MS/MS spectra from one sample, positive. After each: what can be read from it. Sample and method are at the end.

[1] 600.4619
strong (>30%): 250.252 [C17H32N+] 332.224 [C17H34NO3S+]
medium (5-30%): 150.021 [C4H8NO3S+]
Call: Composition C34H66NO5S+; not identified further. (p = 0.91). Elutes at 1612 s.
Ranked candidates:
- Flavocristamide A, CC(C)CCCCCCCCCC=CC(O)C(CS(=O)(=O)O)NC(=O)CC(O)CCCCCCCCCCCC(C)C as [M+H-H2O]+, p=0.19
- CCCCCCCC=CCCCCCCCC(=O)NC(CS(=O)(=O)O)C(O)C=CCCCCCCCCCCCC as [M+H]+, p=0.05
- other, p=0.76

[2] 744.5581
strong (>30%): 550.517 [C35H68NO3+]
medium (5-30%): 60.045 [C2H6NO+] 184.073 244.226 [C14H30NO2+] 306.314 [C21H40N+] 324.325 [C21H42NO+] 532.507 [C35H66NO2+]
Call: Likely formula C41H77NO10 ([M+H]+, ion C41H78NO10+). (p = 0.92). Elutes at 1610 s.
Ranked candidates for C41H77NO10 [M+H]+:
- CCCCCCCCCCCCC(O)C(=O)NC(COC1OC(C(=O)O)C(O)C(O)C1O)C(O)CCCCCCCCCC1CC1CCCCCC, p=0.30
- other, p=0.70

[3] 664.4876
strong (>30%): 495.264 496.267 523.470 [C33H63O4+]
medium (5-30%): 57.070 [C4H9+] 83.086 [C6H11+] 95.086 [C7H11+] 97.101 [C7H13+] 109.101 [C8H13+] 440.205 552.330
Call: Lipid: PE 30:0 (C35H70NO8P, [M+H]+). Elutes at 1593 s.

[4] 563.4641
strong (>30%): 67.055 [C5H7+] 69.070 [C5H9+] 81.070 [C6H9+] 83.086 [C6H11+] 95.086 [C7H11+] 97.102 [C7H13+] 109.101 [C8H13+] 121.101 [C9H13+] 123.117 [C9H15+] 471.418 [C32H55O2+ (loss of C3H8O3)]
Call: Ion formula probably C35H63O5+. (p = 0.79). Elutes at 1601 s.

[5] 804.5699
strong (>30%): 104.071 [C4H10NO2+] 603.532 [C39H71O4+]
medium (5-30%): 56.050 [C3H6N+] 69.070 [C5H9+] 81.070 [C6H9+] 83.086 [C6H11+] 95.086 [C7H11+] 97.101 [C7H13+] 109.101 [C8H13+] 265.252 [C18H33O+]
Call: Likely formula C43H82NO10P ([M+H]+, ion C43H83NO10P+). (p = 0.93). Elutes at 1612 s.
Ranked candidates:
- CCCCCCCCC=CCCCCCCCC(=O)OCC(COP(=O)(O)OCC(N)(CO)CO)OC(=O)CCCCCCCC=CCCCCCCCC as [M+H]+, p=0.30
- CCCCCCCCC=CCCCCCCCC(=O)OCC(COP(=O)(O)OCC(C)C(=O)O)OC(=O)CCCCCCCC=CCCCCCCCC as [M+NH4]+, p=0.05
- other, p=0.65

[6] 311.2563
strong (>30%): 57.034 [C3H5O+] 69.070 [C5H9+] 81.070 [C6H9+] 83.086 [C6H11+] 95.086 [C7H11+] 97.101 [C7H13+] 109.101 [C8H13+] 121.101 [C9H13+] 311.257 [C19H35O3+ (precursor)]
medium (5-30%): 135.116 [C10H15+]
Call: Composition C19H35O3+; not identified further. May be an in-source fragment. (p = 1.00). Elutes at 1594 s.

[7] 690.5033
strong (>30%): 81.070 [C6H9+] 95.086 [C7H11+] 535.470 [C34H63O4+] 549.486 [C35H65O4+]
medium (5-30%): 58.066 [C3H8N+] 69.070 [C5H9+] 83.086 [C6H11+] 97.101 [C7H13+] 109.101 [C8H13+] 123.117 [C9H15+]
Call: Composition C37H73NO8P+; not identified further. Likely class: Glycerophospholipids. (p = 1.00). Elutes at 1598 s.

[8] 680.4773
strong (>30%): 495.264 [C30H40O4P+] 551.328 [C34H48O4P+]
medium (5-30%): 74.097 439.201 [C26H32O4P+] 512.262 523.296 [C32H44O4P+] 607.386
weak (<5%): 455.196
Call: Composition C42H67NO4P+; not identified further. Another ion of the same compound would help confirm this. (p = 0.92). Elutes at 1599 s.

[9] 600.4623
strong (>30%): 250.252 [C17H32N+] 332.224 [C17H34NO3S+]
medium (5-30%): 150.021 [C4H8NO3S+]
Call: Composition C34H66NO5S+; not identified further. (p = 0.91). Elutes at 1601 s.
Ranked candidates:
- Flavocristamide A, CC(C)CCCCCCCCCC=CC(O)C(CS(=O)(=O)O)NC(=O)CC(O)CCCCCCCCCCCC(C)C as [M+H-H2O]+, p=0.19
- CCCCCCCC=CCCCCCCCC(=O)NC(CS(=O)(=O)O)C(O)C=CCCCCCCCCCCCC as [M+H]+, p=0.05
- other, p=0.76

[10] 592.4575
strong (>30%): 334.240 [C17H36NO3S+] 352.250 [C17H38NO4S+]
medium (5-30%): 109.101 [C8H13+] 124.006 [C2H6NO3S+] 556.437 [C32H62NO4S+ (loss of 2 H2O)]
weak (<5%): 184.073 574.447 [C32H64NO5S+ (loss of H2O)]
Call: Likely formula C32H65NO6S ([M+H]+, ion C32H66NO6S+). (p = 0.96). Elutes at 1609 s.
Ranked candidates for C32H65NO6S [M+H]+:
- CC(C)CCCCCCCCCCCC(O)C(CS(=O)(=O)O)NC(=O)C(O)CCCCCCCCCCC(C)C, p=0.23
- CCCCCCCCCCCCCCC(O)C(CS(=O)(=O)O)NC(=O)C(O)CCCCCCCCCCCCC, p=0.03
- other, p=0.74

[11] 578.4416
strong (>30%): 124.006 [C2H6NO3S+] 320.224 [C16H34NO3S+] 334.239 [C17H36NO3S+] 338.235 [C16H36NO4S+]
medium (5-30%): 81.070 [C6H9+] 95.085 [C7H11+] 109.101 [C8H13+] 184.073 [C9H12O4+•] 352.249 542.422 [C31H60NO4S+ (loss of 2 H2O)]
Call: Likely formula C31H63NO6S ([M+H]+, ion C31H64NO6S+). (p = 0.98). Elutes at 1591 s.
Ranked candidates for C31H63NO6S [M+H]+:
- CCCCCCCCCCCCCC(O)C(=O)NC(CS(=O)(=O)O)C(O)CCCCCCCCCCCCC, p=0.12
- CC(C)CCCCCCCCCCC(O)C(=O)NC(CS(=O)(=O)O)C(O)CCCCCCCCCCC(C)C (in silico), p=0.08
- other, p=0.80

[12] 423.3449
strong (>30%): 166.098 [C10H14O2+•] 390.348
medium (5-30%): 377.340 [C25H45O2+ (loss of CH2O2)]
weak (<5%): 139.075 [C8H11O2+]
Call: Ion formula probably C26H47O4+. (p = 0.61). Elutes at 1602 s.

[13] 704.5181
strong (>30%): 549.485 [C35H65O4+]
medium (5-30%): 57.070 [C4H9+] 58.066 [C3H8N+] 71.086 [C5H11+] 81.070 [C6H9+] 83.086 [C6H11+] 95.086 [C7H11+] 97.101 [C7H13+] 109.101 [C8H13+] 184.073 [C5H15NO4P+]
Call: Likely formula C38H74NO8P ([M+H]+, ion C38H75NO8P+). (p = 1.00). Elutes at 1607 s.
Ranked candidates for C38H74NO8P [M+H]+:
- CCCCCCC=CCCCCCCCC(=O)OC(COC(=O)CCCCCCCCCCCCCCC)COP(=O)(O)OCCNC, p=0.45
- CCCCC=CCCCCCCCC(=O)OC(COC(=O)CCCCCCCCCCCCCCCCC)COP(=O)(O)OCCNC, p=0.03
- other, p=0.52

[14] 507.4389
strong (>30%): 57.070 [C4H9+] 69.070 [C5H9+] 81.070 [C6H9+] 83.086 [C6H11+] 95.086 [C7H11+] 97.101 [C7H13+] 109.101 [C8H13+] 121.101 [C9H13+] 123.117 [C9H15+] 271.226 [C16H31O3+]
Call: Ion formula probably C32H59O4+. May be an in-source fragment. (p = 0.80). Elutes at 1608 s.

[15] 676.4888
strong (>30%): 184.073 [C5H15NO4P+] 535.470 [C34H63O4+] 676.491 [C36H71NO8P+ (precursor)]
medium (5-30%): 81.070 [C6H9+] 83.086 [C6H11+] 95.086 [C7H11+] 109.101 [C8H13+] 454.387 [C27H52NO4+] 521.454 [C33H61O4+] 589.460 [C33H66O6P+ (loss of C3H5NO2)]
Call: Composition C36H71NO8P+; not identified further. (p = 1.00). Elutes at 1591 s.

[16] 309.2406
strong (>30%): 59.050 67.055 [C5H7+] 69.070 [C5H9+] 81.070 [C6H9+] 95.086 [C7H11+] 109.101 [C8H13+] 309.242 [C19H33O3+ (precursor)]
medium (5-30%): 57.034 [C3H5O+] 83.086 [C6H11+] 121.101 [C9H13+]
Call: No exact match. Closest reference: MG 18:1 ([M+H-H2O]+ 339.2894), shifted by -30.0470 (-C2H6). That gives C19H33O3+. Treat the relationship as a lead only. Elutes at 1609 s.

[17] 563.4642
strong (>30%): 69.070 [C5H9+] 81.070 [C6H9+] 83.086 [C6H11+] 95.086 [C7H11+] 97.101 [C7H13+] 109.101 [C8H13+] 123.116 [C9H15+] 135.116 [C10H15+] 471.418 [C32H55O2+ (loss of C3H8O3)] 489.431 [C32H57O3+ (loss of C3H6O2)]
Call: Ion formula probably C35H63O5+. (p = 0.79). Elutes at 1612 s.

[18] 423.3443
strong (>30%): 166.098 [C10H14O2+•] 390.348
medium (5-30%): 377.340 [C25H45O2+ (loss of CH2O2)]
Call: Ion formula probably C26H47O4+. (p = 0.61). Elutes at 1591 s.

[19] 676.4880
strong (>30%): 184.073 [C5H15NO4P+] 676.492 [C36H71NO8P+ (precursor)]
medium (5-30%): 69.070 [C5H9+] 81.070 [C6H9+] 83.086 [C6H11+] 95.086 [C7H11+] 109.101 [C8H13+] 521.456 [C33H61O4+] 535.471 [C34H63O4+] 589.461
Call: Composition C36H71NO8P+; not identified further. (p = 1.00). Elutes at 1613 s.

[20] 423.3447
strong (>30%): 166.098 [C10H14O2+•] 390.347
medium (5-30%): 377.340 [C25H45O2+ (loss of CH2O2)]
Call: Ion formula probably C26H47O4+. (p = 0.61). Elutes at 1612 s.

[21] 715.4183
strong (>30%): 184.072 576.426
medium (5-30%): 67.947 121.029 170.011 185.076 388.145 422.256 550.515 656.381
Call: Unknown. Elutes at 1613 s.

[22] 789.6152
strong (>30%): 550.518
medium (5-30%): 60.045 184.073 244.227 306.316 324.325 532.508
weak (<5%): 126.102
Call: No annotation. Elutes at 1596 s.

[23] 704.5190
strong (>30%): 58.066 [C3H8N+] 549.486 [C35H65O4+]
medium (5-30%): 57.070 [C4H9+] 71.086 [C5H11+] 81.070 [C6H9+] 83.086 [C6H11+] 95.086 [C7H11+] 97.101 [C7H13+] 109.101 [C8H13+] 184.073 [C5H15NO4P+]
Call: Likely formula C38H74NO8P ([M+H]+, ion C38H75NO8P+). (p = 1.00). Elutes at 1597 s.
Ranked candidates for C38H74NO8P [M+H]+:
- CCCCCCC=CCCCCCCCC(=O)OC(COC(=O)CCCCCCCCCCCCCCC)COP(=O)(O)OCCNC, p=0.45
- CCCCC=CCCCCCCCC(=O)OC(COC(=O)CCCCCCCCCCCCCCCCC)COP(=O)(O)OCCNC, p=0.03
- other, p=0.52

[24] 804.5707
strong (>30%): 104.071 [C4H10NO2+] 603.532 [C39H71O4+]
medium (5-30%): 56.050 [C3H6N+] 69.070 [C5H9+] 81.070 [C6H9+] 83.086 [C6H11+] 95.086 [C7H11+] 97.101 [C7H13+] 109.101 [C8H13+] 265.251 [C18H33O+]
Call: Likely formula C43H82NO10P ([M+H]+, ion C43H83NO10P+). (p = 0.93). Elutes at 1602 s.
Ranked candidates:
- CCCCCCCCC=CCCCCCCCC(=O)OCC(COP(=O)(O)OCC(N)(CO)CO)OC(=O)CCCCCCCC=CCCCCCCCC as [M+H]+, p=0.30
- CCCCCCCCC=CCCCCCCCC(=O)OCC(COP(=O)(O)OCC(C)C(=O)O)OC(=O)CCCCCCCC=CCCCCCCCC as [M+NH4]+, p=0.05
- other, p=0.65

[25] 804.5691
strong (>30%): 104.071 [C4H10NO2+] 603.532 [C39H71O4+]
medium (5-30%): 56.050 [C3H6N+] 69.070 [C5H9+] 81.070 [C6H9+] 83.086 [C6H11+] 95.086 [C7H11+] 97.101 [C7H13+] 109.101 [C8H13+] 265.252 [C18H33O+]
Call: Likely formula C43H82NO10P ([M+H]+, ion C43H83NO10P+). (p = 0.93). Elutes at 1591 s.
Ranked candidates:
- CCCCCCCCC=CCCCCCCCC(=O)OCC(COP(=O)(O)OCC(N)(CO)CO)OC(=O)CCCCCCCC=CCCCCCCCC as [M+H]+, p=0.30
- CCCCCCCCC=CCCCCCCCC(=O)OCC(COP(=O)(O)OCC(C)C(=O)O)OC(=O)CCCCCCCC=CCCCCCCCC as [M+NH4]+, p=0.05
- other, p=0.65

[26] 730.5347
strong (>30%): 58.066 [C3H8N+] 95.086 [C7H11+] 575.501 [C37H67O4+]
medium (5-30%): 69.070 [C5H9+] 81.070 [C6H9+] 83.086 [C6H11+] 97.101 [C7H13+] 109.101 [C8H13+] 121.101 [C9H13+] 135.116 [C10H15+]
Call: Likely formula C40H76NO8P ([M+H]+, ion C40H77NO8P+). (p = 0.99). Elutes at 1597 s.
Ranked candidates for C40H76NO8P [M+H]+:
- PE-NMe(18:1(11Z)/16:1(9Z)), CCCCCCC=CCCCCCCCCCC(=O)OCC(COP(=O)(O)OCCNC)OC(=O)CCCCCCCC=CCCCCCC, p=0.17
- PE-NMe(16:1(9Z)/18:1(9Z)), CCCCCCC=CCCCCCCCC(=O)OCC(COP(=O)(O)OCCNC)OC(=O)CCCCCCCC=CCCCCCCCC, p=0.15
- other, p=0.68

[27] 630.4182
strong (>30%): 436.377 [C27H50NO3+] 454.387 [C27H52NO4+]
medium (5-30%): 60.045 [C2H6NO+] 81.070 [C6H9+] 95.086 [C7H11+] 210.184 [C13H24NO+] 228.195 [C13H26NO2+] 244.226 [C14H30NO2+] 612.404 630.418 [C33H60NO10+ (precursor)]
Call: Level 4: C33H59NO10 | [M+H]+. Elutes at 1605 s.

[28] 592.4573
strong (>30%): 334.240 [C17H36NO3S+] 352.250 [C17H38NO4S+]
medium (5-30%): 109.101 [C8H13+] 124.006 [C2H6NO3S+] 184.073 556.437 [C32H62NO4S+ (loss of 2 H2O)]
weak (<5%): 95.086 [C7H11+] 574.448 [C32H64NO5S+ (loss of H2O)]
Call: Likely formula C32H65NO6S ([M+H]+, ion C32H66NO6S+). Likely class: Fatty Acyls. (p = 0.96). Elutes at 1599 s.
Ranked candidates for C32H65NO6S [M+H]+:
- CC(C)CCCCCCCCCCCC(O)C(CS(=O)(=O)O)NC(=O)C(O)CCCCCCCCCCC(C)C, p=0.23
- CCCCCCCCCCCCCCC(O)C(CS(=O)(=O)O)NC(=O)C(O)CCCCCCCCCCCCC, p=0.03
- other, p=0.74

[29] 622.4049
strong (>30%): 109.101 [C8H13+] 184.073 [C5H15NO4P+] 467.372 [C28H51O5+]
medium (5-30%): 57.070 [C4H9+] 58.066 [C3H8N+] 67.055 [C5H7+] 95.086 [C7H11+] 173.117 [C9H17O3+] 335.240 336.236 [C16H34NO6+]
Call: Likely formula C31H60NO9P ([M+H]+, ion C31H61NO9P+). Likely class: Glycerophospholipids. (p = 0.96). Elutes at 1597 s.
Ranked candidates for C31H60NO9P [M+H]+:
- CCCCCCCCCCCCCCCC(=O)OCC(COP(=O)(O)OCCNC)OC(=O)CCCCCCCC=O (in silico), p=0.22
- other, p=0.78

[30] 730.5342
strong (>30%): 58.066 [C3H8N+] 95.086 [C7H11+] 575.501 [C37H67O4+]
medium (5-30%): 69.070 [C5H9+] 81.070 [C6H9+] 83.086 [C6H11+] 97.101 [C7H13+] 109.101 [C8H13+] 121.101 [C9H13+] 135.116 [C10H15+]
Call: Likely formula C40H76NO8P ([M+H]+, ion C40H77NO8P+). (p = 0.99). Elutes at 1607 s.
Ranked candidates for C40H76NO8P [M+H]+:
- PE-NMe(18:1(11Z)/16:1(9Z)), CCCCCCC=CCCCCCCCCCC(=O)OCC(COP(=O)(O)OCCNC)OC(=O)CCCCCCCC=CCCCCCC, p=0.17
- PE-NMe(16:1(9Z)/18:1(9Z)), CCCCCCC=CCCCCCCCC(=O)OCC(COP(=O)(O)OCCNC)OC(=O)CCCCCCCC=CCCCCCCCC, p=0.15
- other, p=0.68

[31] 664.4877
strong (>30%): 495.264 496.267 523.470 [C33H63O4+]
medium (5-30%): 57.070 [C4H9+] 81.070 [C6H9+] 95.086 [C7H11+] 97.101 [C7H13+] 109.101 [C8H13+] 440.205 552.330
Call: Lipid: PE 30:0 (C35H70NO8P, [M+H]+). Elutes at 1603 s.

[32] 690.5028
strong (>30%): 81.070 [C6H9+] 95.086 [C7H11+] 535.470 [C34H63O4+] 549.485 [C35H65O4+]
medium (5-30%): 58.066 [C3H8N+] 69.070 [C5H9+] 83.086 [C6H11+] 97.101 [C7H13+] 109.101 [C8H13+] 184.073 [C5H15NO4P+]
Call: Composition C37H73NO8P+; not identified further. Likely class: Glycerophospholipids. (p = 1.00). Elutes at 1609 s.

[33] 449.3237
strong (>30%): 95.086 [C7H11+]
medium (5-30%): 67.055 [C5H7+] 69.070 [C5H9+] 81.070 [C6H9+] 109.101 [C8H13+] 121.101 [C9H13+] 123.116 [C9H15+] 141.091 [C8H13O2+] 159.101 [C8H15O3+]
weak (<5%): 135.117 [C10H15+]
Call: Ion formula probably C27H45O5+. (p = 0.64). Elutes at 1608 s.

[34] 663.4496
strong (>30%): 495.264 [C30H40O4P+]
medium (5-30%): 439.202 [C26H32O4P+] 551.326 [C34H48O4P+]
Call: Tris(2,4-di-tert-butylphenyl)phosphate, C42H63O4P, [M+H]+, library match (level 2). SMILES CC(C)(C)c1ccc(OP(=O)(Oc2ccc(C(C)(C)C)cc2C(C)(C)C)Oc2ccc(C(C)(C)C)cc2C(C)(C)C)c(C(C)(C)C)c1. Elutes at 1613 s.

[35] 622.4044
strong (>30%): 109.101 [C8H13+] 184.073 [C5H15NO4P+] 467.372 [C28H51O5+]
medium (5-30%): 58.066 [C3H8N+] 81.070 [C6H9+] 95.086 [C7H11+] 173.116 [C9H17O3+] 335.245 [C20H33NO3+•] 336.238 [C16H34NO6+] 542.489
Call: Likely formula C31H60NO9P ([M+H]+, ion C31H61NO9P+). (p = 0.95). Elutes at 1608 s.
Ranked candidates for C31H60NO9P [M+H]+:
- CCCCCCCCCCCCCCCC(=O)OCC(COP(=O)(O)OCCNC)OC(=O)CCCCCCCC=O (in silico), p=0.22
- other, p=0.78

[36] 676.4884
strong (>30%): 184.073 [C5H15NO4P+] 676.492 [C36H71NO8P+ (precursor)]
medium (5-30%): 81.070 [C6H9+] 83.086 [C6H11+] 95.086 [C7H11+] 97.101 [C7H13+] 109.101 [C8H13+] 521.457 [C33H61O4+] 535.470 [C34H63O4+] 589.460
Call: Composition C36H71NO8P+; not identified further. (p = 1.00). Elutes at 1603 s.

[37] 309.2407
strong (>30%): 59.050 [C3H7O+] 81.070 [C6H9+] 95.086 [C7H11+] 109.101 [C8H13+] 309.241 [C19H33O3+ (precursor)]
medium (5-30%): 57.034 [C3H5O+] 67.055 [C5H7+] 69.070 [C5H9+] 83.086 [C6H11+] 135.116 [C10H15+]
Call: Composition C19H33O3+; not identified further. (p = 1.00). Elutes at 1598 s.

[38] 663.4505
strong (>30%): 495.264 [C30H40O4P+]
medium (5-30%): 439.202 [C26H32O4P+] 551.326 [C34H48O4P+]
Call: Level 2: Tris(2,4-di-tert-butylphenyl)phosphate | C42H63O4P | [M+H]+ | CC(C)(C)c1ccc(OP(=O)(Oc2ccc(C(C)(C)C)cc2C(C)(C)C)Oc2ccc(C(C)(C)C)cc2C(C)(C)C)c(C(C)(C)C)c1. Elutes at 1601 s.

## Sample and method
Organism or sample type: Planococcus maritimus
Acquired on: Q Exactive Plus
Preparation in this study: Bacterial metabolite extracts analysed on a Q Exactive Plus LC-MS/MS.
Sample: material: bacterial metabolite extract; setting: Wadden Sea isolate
Study: microbeMASST submission MPI Bremen
Keywords: Bacteria, Metabolite extract
